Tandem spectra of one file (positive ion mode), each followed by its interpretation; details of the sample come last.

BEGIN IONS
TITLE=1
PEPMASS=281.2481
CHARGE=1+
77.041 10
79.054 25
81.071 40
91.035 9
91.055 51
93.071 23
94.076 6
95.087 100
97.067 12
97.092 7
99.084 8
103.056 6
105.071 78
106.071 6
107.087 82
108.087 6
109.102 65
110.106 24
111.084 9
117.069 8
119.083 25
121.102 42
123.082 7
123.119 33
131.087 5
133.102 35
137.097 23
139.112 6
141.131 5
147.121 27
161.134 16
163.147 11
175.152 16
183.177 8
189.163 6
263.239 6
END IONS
Ion formula C18H33O2+; adduct and structure open. Confidence 1.00. It comes off at 9.0 min.
Peaks:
  263.239 = C18H31O+ loss of H2O
  139.112 = C9H15O+ loss of C9H18O
  137.097 = C9H13O+ loss of C9H20O
  133.102 = C10H13+ loss of C8H20O2
  131.087 = C10H11+ loss of C8H22O2
  121.102 = C9H13+ loss of C9H20O2
  109.102 = C8H13+ loss of C10H20O2
  107.087 = C8H11+ loss of C10H22O2
  105.071 = C8H9+ loss of C10H24O2
  95.087 = C7H11+ loss of C11H22O2
  93.071 = C7H9+ loss of C11H24O2
  91.055 = C7H7+ loss of C11H26O2
  81.071 = C6H9+
  79.054 = C6H7+

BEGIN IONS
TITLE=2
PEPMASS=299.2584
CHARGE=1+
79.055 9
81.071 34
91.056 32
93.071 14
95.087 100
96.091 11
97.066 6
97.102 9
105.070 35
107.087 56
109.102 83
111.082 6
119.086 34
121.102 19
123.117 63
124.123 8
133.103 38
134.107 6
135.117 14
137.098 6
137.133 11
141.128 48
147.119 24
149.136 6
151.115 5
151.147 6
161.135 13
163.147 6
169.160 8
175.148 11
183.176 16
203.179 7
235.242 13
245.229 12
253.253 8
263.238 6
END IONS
Ion formula C18H35O3+; adduct and structure open. Confidence 1.00. It comes off at 9.0 min.
Peaks:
  263.238 = C18H31O+ loss of 2 H2O
  253.253 = C17H33O+ loss of CH2O2
  245.229 = C18H29+ loss of 3 H2O
  235.242 = C17H31+ loss of CH2O2 + H2O
  183.176 = C12H23O+ loss of C6H12O2
  169.160 = C11H21O+ loss of C7H14O2
  147.119 = C11H15+ loss of C7H20O3
  141.128 = C9H17O+ loss of C9H18O2
  137.133 = C10H17+ loss of C8H18O3
  137.098 = C9H13O+ loss of C9H22O2
  135.117 = C10H15+ loss of C8H20O3
  133.103 = C10H13+ loss of C8H22O3
  123.117 = C9H15+ loss of C9H20O3
  121.102 = C9H13+ loss of C9H22O3
  119.086 = C9H11+ loss of C9H24O3
  111.082 = C7H11O+ loss of C11H24O2
  109.102 = C8H13+ loss of C10H22O3
  107.087 = C8H11+ loss of C10H24O3
  105.070 = C8H9+ loss of C10H26O3
  97.102 = C7H13+
  97.066 = C6H9O+
  95.087 = C7H11+
  93.071 = C7H9+
  91.056 = C7H7+
  81.071 = C6H9+
  79.055 = C6H7+

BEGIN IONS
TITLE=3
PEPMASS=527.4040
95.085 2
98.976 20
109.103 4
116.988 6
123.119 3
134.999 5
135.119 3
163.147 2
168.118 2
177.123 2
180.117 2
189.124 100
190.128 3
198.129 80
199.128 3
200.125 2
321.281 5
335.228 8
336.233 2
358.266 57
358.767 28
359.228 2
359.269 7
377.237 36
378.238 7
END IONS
Not annotated. It comes off at 9.5 min.

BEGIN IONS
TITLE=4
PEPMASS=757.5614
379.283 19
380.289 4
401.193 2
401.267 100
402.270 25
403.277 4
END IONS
Unknown. It comes off at 10.3 min.

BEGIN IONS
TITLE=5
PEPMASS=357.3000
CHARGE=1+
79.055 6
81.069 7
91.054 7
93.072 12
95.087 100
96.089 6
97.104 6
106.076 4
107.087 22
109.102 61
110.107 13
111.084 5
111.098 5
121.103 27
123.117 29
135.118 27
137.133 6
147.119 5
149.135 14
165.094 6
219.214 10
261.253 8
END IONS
Ion C21H41O4+, likely [M+H]+ of C21H40O4; structure open. Confidence 0.95. It comes off at 10.3 min.
Peaks:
  147.119 = C11H15+
  137.133 = C10H17+
  135.118 = C10H15+
  123.117 = C9H15+
  109.102 = C8H13+
  107.087 = C8H11+
  95.087 = C7H11+
  91.054 = C7H7+
  79.055 = C6H7+

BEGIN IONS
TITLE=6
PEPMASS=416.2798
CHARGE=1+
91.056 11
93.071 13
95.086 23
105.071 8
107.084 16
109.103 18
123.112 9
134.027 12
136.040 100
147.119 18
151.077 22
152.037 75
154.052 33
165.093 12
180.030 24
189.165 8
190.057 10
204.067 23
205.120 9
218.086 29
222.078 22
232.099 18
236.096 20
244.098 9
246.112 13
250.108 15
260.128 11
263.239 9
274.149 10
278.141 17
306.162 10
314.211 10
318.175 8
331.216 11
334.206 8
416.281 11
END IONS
Ion C25H38NO4+, likely [M+H]+ of C25H37NO4; structure open. Confidence 0.91. It comes off at 10.5 min.
Peaks:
  416.281 = C25H38NO4+ (precursor)
  331.216 = C20H29NO3+•
  314.211 = C20H28NO2+ loss of C5H10O2
  278.141 = C15H20NO4+ loss of C10H18
  263.239 = C18H31O+ loss of C7H7NO3
  260.128 = C15H18NO3+ loss of C10H20O
  250.108 = C13H16NO4+ loss of C12H22
  244.098 = C14H14NO3+ loss of C11H24O
  232.099 = C13H14NO3+ loss of C12H24O
  222.078 = C11H12NO4+ loss of C14H26
  204.067 = C11H10NO3+
  189.165 = C14H21+
  180.030 = C8H6NO4+
  165.093 = C10H13O2+
  151.077 = C9H11O2+
  136.040 = C7H6NO2+
  109.103 = C8H13+
  105.071 = C8H9+
  95.086 = C7H11+
  93.071 = C7H9+

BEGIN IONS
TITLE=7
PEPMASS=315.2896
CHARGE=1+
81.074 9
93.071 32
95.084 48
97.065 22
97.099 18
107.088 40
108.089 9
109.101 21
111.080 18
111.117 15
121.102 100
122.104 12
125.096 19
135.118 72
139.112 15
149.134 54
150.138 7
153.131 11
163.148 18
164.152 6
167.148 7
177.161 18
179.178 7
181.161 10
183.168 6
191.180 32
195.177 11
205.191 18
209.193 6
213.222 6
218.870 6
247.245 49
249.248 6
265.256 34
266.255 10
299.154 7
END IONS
Ion C19H39O3+, likely [M+H]+ of C19H38O3; structure open. Confidence 0.98. It comes off at 11.0 min.
Peaks:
  247.245 = C18H31+ loss of CH8O3
  213.222 = C14H29O+ loss of C5H10O2
  149.134 = C11H17+ loss of C8H22O3
  139.112 = C9H15O+ loss of C10H24O2
  135.118 = C10H15+ loss of C9H24O3
  125.096 = C8H13O+ loss of C11H26O2
  121.102 = C9H13+ loss of C10H26O3
  111.117 = C8H15+
  109.101 = C8H13+
  97.065 = C6H9O+
  93.071 = C7H9+

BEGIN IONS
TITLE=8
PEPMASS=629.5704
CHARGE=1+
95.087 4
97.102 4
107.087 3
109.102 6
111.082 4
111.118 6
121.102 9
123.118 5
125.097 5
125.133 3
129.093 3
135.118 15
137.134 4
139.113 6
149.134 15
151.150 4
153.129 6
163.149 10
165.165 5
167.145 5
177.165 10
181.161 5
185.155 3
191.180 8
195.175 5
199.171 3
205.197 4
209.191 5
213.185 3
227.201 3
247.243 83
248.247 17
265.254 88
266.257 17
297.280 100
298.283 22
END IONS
Ion formula C38H77O6+; adduct and structure open. Likely class: Fatty Acyls. Confidence 0.99. It comes off at 11.0 min.
Peaks:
  297.280 = C19H37O2+
  265.254 = C18H33O+
  247.243 = C18H31+
  209.191 = C14H25O+
  205.197 = C15H25+
  195.175 = C13H23O+
  191.180 = C14H23+
  177.165 = C13H21+
  167.145 = C11H19O+
  165.165 = C12H21+
  163.149 = C12H19+
  153.129 = C10H17O+
  151.150 = C11H19+
  149.134 = C11H17+
  139.113 = C9H15O+
  135.118 = C10H15+
  125.097 = C8H13O+
  123.118 = C9H15+
  121.102 = C9H13+
  111.118 = C8H15+
  111.082 = C7H11O+
  109.102 = C8H13+
  97.102 = C7H13+

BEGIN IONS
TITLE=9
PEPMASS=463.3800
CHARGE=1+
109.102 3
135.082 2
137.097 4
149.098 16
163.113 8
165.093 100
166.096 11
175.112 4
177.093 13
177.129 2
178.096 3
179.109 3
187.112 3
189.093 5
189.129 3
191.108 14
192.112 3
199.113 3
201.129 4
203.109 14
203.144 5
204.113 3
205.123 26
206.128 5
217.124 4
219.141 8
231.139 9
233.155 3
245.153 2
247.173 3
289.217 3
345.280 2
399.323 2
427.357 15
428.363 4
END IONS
Ion C29H51O4+, likely [M+H]+ of C29H50O4; structure open. Likely class: Prenol lipids. Confidence 0.98. It comes off at 11.3 min.
Peaks:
  231.139 = C15H19O2+
  219.141 = C14H19O2+
  217.124 = C14H17O2+
  205.123 = C13H17O2+
  203.144 = C14H19O+
  203.109 = C13H15O2+
  191.108 = C12H15O2+
  189.093 = C12H13O2+
  177.093 = C11H13O2+
  175.112 = C12H15O+
  165.093 = C10H13O2+
  163.113 = C11H15O+
  149.098 = C10H13O+
Structure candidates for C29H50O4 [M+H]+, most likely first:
  Cc1c(C)c2c(c(C)c1O)CCC(C)(CCCC(C)CCCC(C)(O)CCCC(C)(C)O)O2, p=0.22
  Cc1c(C)c2c(c(C)c1O)CCC(C)(CCCC(C)CC(O)CC(C)CCCC(C)(C)O)O2, p=0.05
  CC1=C(C)C(=O)C(CCC(C)(O)CCCC(C)CCCC(C)CCCC(C)CO)=C(C)C1=O, p=0.04
  other, p=0.69

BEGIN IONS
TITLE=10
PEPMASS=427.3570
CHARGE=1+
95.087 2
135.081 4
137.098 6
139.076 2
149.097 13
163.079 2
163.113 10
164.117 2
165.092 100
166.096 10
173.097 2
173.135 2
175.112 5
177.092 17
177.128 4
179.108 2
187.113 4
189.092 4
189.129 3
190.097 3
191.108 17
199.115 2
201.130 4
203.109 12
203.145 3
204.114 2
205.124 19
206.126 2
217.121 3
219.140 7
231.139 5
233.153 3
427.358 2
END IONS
Ion formula C29H47O2+; adduct and structure open. Confidence 0.94. It comes off at 11.3 min.
Peaks:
  427.358 = C29H47O2+ (precursor)
  231.139 = C15H19O2+ loss of C14H28
  219.140 = C14H19O2+
  205.124 = C13H17O2+
  203.109 = C13H15O2+
  191.108 = C12H15O2+
  189.092 = C12H13O2+
  177.092 = C11H13O2+
  175.112 = C12H15O+
  165.092 = C10H13O2+
  163.113 = C11H15O+
  149.097 = C10H13O+
  137.098 = C9H13O+
Structure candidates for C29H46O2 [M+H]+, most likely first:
  CC(C)=CCCC(C)=CCCC(C)CCCC1(C)CCc2c(C)c(O)c(C)c(C)c2O1, p=0.46
  other, p=0.54

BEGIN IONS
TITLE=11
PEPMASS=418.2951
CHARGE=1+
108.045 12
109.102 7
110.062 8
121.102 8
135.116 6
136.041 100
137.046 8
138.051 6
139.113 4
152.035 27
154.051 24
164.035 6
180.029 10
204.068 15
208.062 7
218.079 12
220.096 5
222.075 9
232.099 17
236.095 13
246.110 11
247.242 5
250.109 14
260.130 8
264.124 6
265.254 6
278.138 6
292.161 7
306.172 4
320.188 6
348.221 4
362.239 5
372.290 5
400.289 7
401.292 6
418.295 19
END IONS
Ion C25H40NO4+, likely [M+H]+ of C25H39NO4; structure open. Confidence 0.99. It comes off at 11.5 min.
Peaks:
  418.295 = C25H40NO4+ (precursor)
  400.289 = C25H38NO3+ loss of H2O
  372.290 = C24H38NO2+ loss of CH2O2
  348.221 = C20H30NO4+ loss of C5H10
  320.188 = C18H26NO4+ loss of C7H14
  306.172 = C17H24NO4+ loss of C8H16
  265.254 = C18H33O+ loss of C7H7NO3
  264.124 = C14H18NO4+ loss of C11H22
  260.130 = C15H18NO3+ loss of C10H22O
  250.109 = C13H16NO4+ loss of C12H24
  236.095 = C12H14NO4+ loss of C13H26
  232.099 = C13H14NO3+ loss of C12H26O
  208.062 = C10H10NO4+
  204.068 = C11H10NO3+
  180.029 = C8H6NO4+
  164.035 = C8H6NO3+
  154.051 = C7H8NO3+
  152.035 = C7H6NO3+
  139.113 = C9H15O+
  136.041 = C7H6NO2+
  121.102 = C9H13+
  109.102 = C8H13+
  108.045 = C6H6NO+

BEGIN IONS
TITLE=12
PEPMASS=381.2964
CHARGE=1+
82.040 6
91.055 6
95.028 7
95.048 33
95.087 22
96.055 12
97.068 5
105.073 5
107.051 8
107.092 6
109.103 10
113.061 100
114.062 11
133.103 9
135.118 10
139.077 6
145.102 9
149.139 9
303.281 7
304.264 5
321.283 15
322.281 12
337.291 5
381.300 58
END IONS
Ion C21H42NaO4+, likely [M+Na]+ of C21H42O4; structure open. This ion alone may not settle the call. Confidence 0.91. It comes off at 11.5 min.
Peaks:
  381.300 = C21H42NaO4+ (precursor)
  145.102 = C11H13+
  139.077 = C8H11O2+
  135.118 = C10H15+
  133.103 = C10H13+
  113.061 = C6H9O2+
  109.103 = C8H13+
  107.051 = C7H7O+
  95.048 = C4H8NaO+
  91.055 = C7H7+

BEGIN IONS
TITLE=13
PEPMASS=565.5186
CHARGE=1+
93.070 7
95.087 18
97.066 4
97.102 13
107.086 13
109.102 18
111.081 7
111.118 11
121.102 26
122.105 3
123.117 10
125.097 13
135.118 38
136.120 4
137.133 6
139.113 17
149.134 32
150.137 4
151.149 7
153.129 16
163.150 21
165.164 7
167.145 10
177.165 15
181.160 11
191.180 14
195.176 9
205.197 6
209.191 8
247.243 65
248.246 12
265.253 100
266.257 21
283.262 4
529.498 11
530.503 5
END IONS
Ion formula C36H69O4+; adduct and structure open. Confidence 1.00. It comes off at 11.9 min.
Peaks:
  529.498 = C36H65O2+ loss of 2 H2O
  265.253 = C18H33O+
  247.243 = C18H31+
  209.191 = C14H25O+
  205.197 = C15H25+
  195.176 = C13H23O+
  191.180 = C14H23+
  181.160 = C12H21O+
  177.165 = C13H21+
  167.145 = C11H19O+
  165.164 = C12H21+
  163.150 = C12H19+
  153.129 = C10H17O+
  151.149 = C11H19+
  149.134 = C11H17+
  139.113 = C9H15O+
  137.133 = C10H17+
  135.118 = C10H15+
  125.097 = C8H13O+
  123.117 = C9H15+
  121.102 = C9H13+
  111.118 = C8H15+
  111.081 = C7H11O+
  109.102 = C8H13+
  107.086 = C8H11+
  97.102 = C7H13+
  97.066 = C6H9O+
  95.087 = C7H11+
  93.070 = C7H9+

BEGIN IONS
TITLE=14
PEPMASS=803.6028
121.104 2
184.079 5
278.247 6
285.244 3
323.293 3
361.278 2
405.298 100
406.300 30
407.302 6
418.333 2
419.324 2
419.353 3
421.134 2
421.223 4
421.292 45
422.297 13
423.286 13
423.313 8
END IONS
No confident match or formula. It comes off at 12.1 min.

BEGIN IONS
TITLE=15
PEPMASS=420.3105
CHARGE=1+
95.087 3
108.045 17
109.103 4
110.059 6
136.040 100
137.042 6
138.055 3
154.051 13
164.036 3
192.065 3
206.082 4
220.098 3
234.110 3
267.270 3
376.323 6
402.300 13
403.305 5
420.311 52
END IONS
Ion formula C25H42NO4+; adduct and structure open. Confidence 1.00. It comes off at 12.6 min.
Peaks:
  420.311 = C25H42NO4+ (precursor)
  402.300 = C25H40NO3+ loss of H2O
  376.323 = C24H42NO2+ loss of CO2
  154.051 = C7H8NO3+
  136.040 = C7H6NO2+
  109.103 = C8H13+
  108.045 = C6H6NO+

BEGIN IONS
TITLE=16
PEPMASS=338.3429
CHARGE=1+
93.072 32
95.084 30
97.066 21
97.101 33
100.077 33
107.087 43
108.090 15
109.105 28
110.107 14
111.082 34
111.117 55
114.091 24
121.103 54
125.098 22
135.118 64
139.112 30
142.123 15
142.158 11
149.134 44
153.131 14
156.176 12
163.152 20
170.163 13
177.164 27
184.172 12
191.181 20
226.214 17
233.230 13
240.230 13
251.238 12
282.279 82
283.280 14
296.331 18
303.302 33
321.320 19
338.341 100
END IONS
Ion C22H44NO+, likely [M+H]+ of C22H43NO; structure open. Likely class: Fatty Acyls. Confidence 0.91. It comes off at 13.7 min.
Peaks:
  338.341 = C22H44NO+ (precursor)
  296.331 = C20H42N+ loss of C2H2O
  282.279 = C18H36NO+ loss of C4H8
  251.238 = C17H31O+ loss of C5H13N
  177.164 = C13H21+ loss of C9H23NO
  156.176 = C10H22N+ loss of C12H22O
  149.134 = C11H17+ loss of C11H27NO
  142.123 = C8H16NO+ loss of C14H28
  139.112 = C9H15O+ loss of C13H29N
  135.118 = C10H15+
  121.103 = C9H13+
  114.091 = C6H12NO+
  111.117 = C8H15+
  111.082 = C7H11O+
  107.087 = C8H11+
  100.077 = C5H10NO+
  97.101 = C7H13+
  97.066 = C6H9O+

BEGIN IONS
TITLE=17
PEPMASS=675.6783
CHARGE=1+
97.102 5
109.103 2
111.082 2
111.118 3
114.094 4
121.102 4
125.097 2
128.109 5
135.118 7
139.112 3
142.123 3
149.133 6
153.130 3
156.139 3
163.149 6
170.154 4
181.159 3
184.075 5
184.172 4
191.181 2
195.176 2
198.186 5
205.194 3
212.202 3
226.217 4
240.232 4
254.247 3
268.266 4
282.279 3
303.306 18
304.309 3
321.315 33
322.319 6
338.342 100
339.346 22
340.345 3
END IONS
Ion formula C44H87N2O2+; adduct and structure open. Confidence 1.00. It comes off at 13.7 min.
Peaks:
  338.342 = C22H44NO+
  321.315 = C22H41O+
  303.306 = C22H39+
  198.186 = C12H24NO+
  184.172 = C11H22NO+
  163.149 = C12H19+
  149.133 = C11H17+
  135.118 = C10H15+
  97.102 = C7H13+

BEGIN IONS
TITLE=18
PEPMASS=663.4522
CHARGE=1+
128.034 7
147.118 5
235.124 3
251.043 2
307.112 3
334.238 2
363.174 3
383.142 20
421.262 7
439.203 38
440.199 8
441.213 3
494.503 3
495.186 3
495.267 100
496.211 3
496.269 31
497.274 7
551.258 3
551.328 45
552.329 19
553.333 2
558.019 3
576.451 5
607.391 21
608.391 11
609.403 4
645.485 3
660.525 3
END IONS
Level 2: Tris(2,4-di-tert-butylphenyl)phosphate | C42H63O4P | [M+H]+ | CC(C)(C)c1ccc(OP(=O)(Oc2ccc(C(C)(C)C)cc2C(C)(C)C)Oc2ccc(C(C)(C)C)cc2C(C)(C)C)c(C(C)(C)C)c1. It comes off at 15.5 min.
Peaks:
  607.391 = C38H56O4P+ loss of C4H8
  551.328 = C34H48O4P+ loss of C8H16
  495.267 = C30H40O4P+ loss of C12H24
  439.203 = C26H32O4P+
  383.142 = C22H24O4P+

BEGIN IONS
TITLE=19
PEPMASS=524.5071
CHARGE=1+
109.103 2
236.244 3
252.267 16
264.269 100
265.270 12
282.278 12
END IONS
Level 3: Cer 18:1;O2/15:0 | C33H65NO3 | [M+H]+. It comes off at 16.3 min.
Peaks:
  264.269 = C18H34N+

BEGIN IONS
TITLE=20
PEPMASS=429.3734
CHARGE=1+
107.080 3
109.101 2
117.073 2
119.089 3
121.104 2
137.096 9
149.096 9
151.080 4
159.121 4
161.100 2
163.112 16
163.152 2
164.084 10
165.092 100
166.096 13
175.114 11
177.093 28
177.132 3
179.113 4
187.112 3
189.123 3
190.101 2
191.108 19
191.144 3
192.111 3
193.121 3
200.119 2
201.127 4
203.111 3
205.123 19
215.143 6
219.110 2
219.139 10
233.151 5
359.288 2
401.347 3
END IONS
Ion formula C29H49O2+; adduct and structure open. Likely class: Prenol lipids. Confidence 0.99. It comes off at 16.5 min.
Peaks:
  219.139 = C14H19O2+
  215.143 = C15H19O+
  205.123 = C13H17O2+
  191.108 = C12H15O2+
  177.093 = C11H13O2+
  165.092 = C10H13O2+
  163.112 = C11H15O+
  149.096 = C10H13O+
Structure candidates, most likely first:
  Cc1c(C)c2c(c(C)c1O)C=CC(C)(CCCC(C)CCCC(C)CCCC(C)C)O2 as [M+H]+, p=0.12
  Tocopherylquinone, CC1=C(C)C(=O)C(CCC(C)(O)CCCC(C)CCCC(C)CCCC(C)C)=C(C)C1=O as [M+H-H2O]+, p=0.09
  Cc1c(C)c2c(c(C)c1O)CCC(C)(CCCC(C)CCCC(C)CCCC(C)(C)O)O2 as [M+H-H2O]+, p=0.04
  13-hydroxy-alpha-tocopherol, Cc1c(C)c2c(c(C)c1O)CCC(C)(CCCC(C)CCCC(C)CCCC(C)CO)O2 as [M+H-H2O]+, p=0.03
  other, p=0.72

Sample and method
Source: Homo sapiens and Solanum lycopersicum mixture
Mass spectrometer: maXis
Preparation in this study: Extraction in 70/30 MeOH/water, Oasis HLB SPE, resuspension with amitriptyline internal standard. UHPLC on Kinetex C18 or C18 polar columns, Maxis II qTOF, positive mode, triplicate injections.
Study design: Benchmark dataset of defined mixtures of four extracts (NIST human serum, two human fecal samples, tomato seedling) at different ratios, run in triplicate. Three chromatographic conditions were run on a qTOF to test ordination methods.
This injection: material: mixture of human serum (NIST SRM 1950), human fecal extracts and tomato seedling extract; extract: 70/30 methanol/water, SPE Oasis HLB; serum percent: 0
Title: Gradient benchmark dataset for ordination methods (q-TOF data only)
